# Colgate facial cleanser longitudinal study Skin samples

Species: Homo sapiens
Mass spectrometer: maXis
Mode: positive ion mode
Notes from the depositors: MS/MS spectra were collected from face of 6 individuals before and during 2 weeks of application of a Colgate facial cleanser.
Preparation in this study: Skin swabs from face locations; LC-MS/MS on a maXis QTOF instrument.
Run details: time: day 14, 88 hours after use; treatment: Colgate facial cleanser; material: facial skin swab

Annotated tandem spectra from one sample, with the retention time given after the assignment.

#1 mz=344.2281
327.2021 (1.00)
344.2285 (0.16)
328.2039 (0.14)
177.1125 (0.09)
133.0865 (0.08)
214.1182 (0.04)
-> C14H30O8, seen as [M+NH4]+; assigned to heptaethylene glycol, OCCOCCOCCOCCOCCOCCOCCO. Likely class: Organooxygen compounds. Retention time: 2.3 min.
Ranked candidates for C14H30O8 [M+NH4]+: heptaethylene glycol, OCCOCCOCCOCCOCCOCCOCCO 0.96; something else 0.04
Peak assignments: m/z 133.0865 C6H13O3+ from *CCOCCOCCO; m/z 177.1125 C8H17O4+ from *CCOCCOCCOCCO; m/z 327.2021 C14H31O8+ (loss of NH3); m/z 344.2285 precursor

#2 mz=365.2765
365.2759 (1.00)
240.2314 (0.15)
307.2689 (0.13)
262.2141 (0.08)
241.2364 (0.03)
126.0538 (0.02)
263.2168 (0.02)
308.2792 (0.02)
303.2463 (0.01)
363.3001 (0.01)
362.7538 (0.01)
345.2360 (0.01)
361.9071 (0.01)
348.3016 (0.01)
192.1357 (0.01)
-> Lauramidopropyl betaine, CCCCCCCCCCCC(=O)NCCC[N+](C)(C)CC(=O)[O-] or a close isomer (C19H38N2O3, [M+Na]+). Retention time: 4.6 min.
Ranked candidates for C19H38N2O3 [M+Na]+: Lauramidopropyl betaine, CCCCCCCCCCCC(=O)NCCC[N+](C)(C)CC(=O)[O-] 0.96; something else 0.04
Peak assignments: m/z 126.0538 C6H8NO2+; m/z 240.2314 C15H30NO+; m/z 365.2759 precursor

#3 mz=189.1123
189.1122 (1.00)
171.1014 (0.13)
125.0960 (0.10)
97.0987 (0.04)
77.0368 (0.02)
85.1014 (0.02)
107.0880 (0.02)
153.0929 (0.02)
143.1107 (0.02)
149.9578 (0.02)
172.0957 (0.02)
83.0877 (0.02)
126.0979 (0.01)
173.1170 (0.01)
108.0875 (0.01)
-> Neutral formula C9H16O4 ([M+H]+); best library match Azelaic acid, SMILES O=C(O)CCCCCCCC(=O)O. Retention time: 3.1 min.
Peak assignments: m/z 125.0960 C8H13O+ (loss of CH2O2 + H2O); m/z 171.1014 C9H15O3+ (loss of H2O); m/z 189.1122 precursor

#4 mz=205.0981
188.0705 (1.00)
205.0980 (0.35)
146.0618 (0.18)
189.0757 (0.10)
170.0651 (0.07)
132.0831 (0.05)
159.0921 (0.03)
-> [M+H]+, C11H12N2O2, NC(Cc1c[nH]c2ccccc12)C(=O)O, Tryptophan [level 2] The spectrum does not separate it from O=C(O)CNCc1c[nH]c2ccccc12. Retention time: 0.8 min.
Peak assignments: m/z 159.0921 C10H11N2+ (loss of CH2O2); m/z 188.0705 C11H10NO2+ (loss of NH3); m/z 205.0980 precursor

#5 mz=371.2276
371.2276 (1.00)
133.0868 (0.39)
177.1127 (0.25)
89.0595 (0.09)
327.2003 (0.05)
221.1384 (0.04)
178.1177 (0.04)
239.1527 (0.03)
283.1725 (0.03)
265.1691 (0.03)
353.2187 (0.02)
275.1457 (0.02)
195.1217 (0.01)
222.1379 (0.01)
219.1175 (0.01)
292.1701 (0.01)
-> Composition C16H35O9+; not identified further. Retention time: 2.5 min.
Peak assignments: m/z 89.0595 C4H9O2+; m/z 133.0868 C6H13O3+; m/z 177.1127 C8H17O4+; m/z 221.1384 C10H21O5+; m/z 283.1725 C12H27O7+ (loss of C4H8O2); m/z 327.2003 C14H31O8+ (loss of C2H4O); m/z 353.2187 C16H33O8+ (loss of H2O); m/z 371.2276 precursor
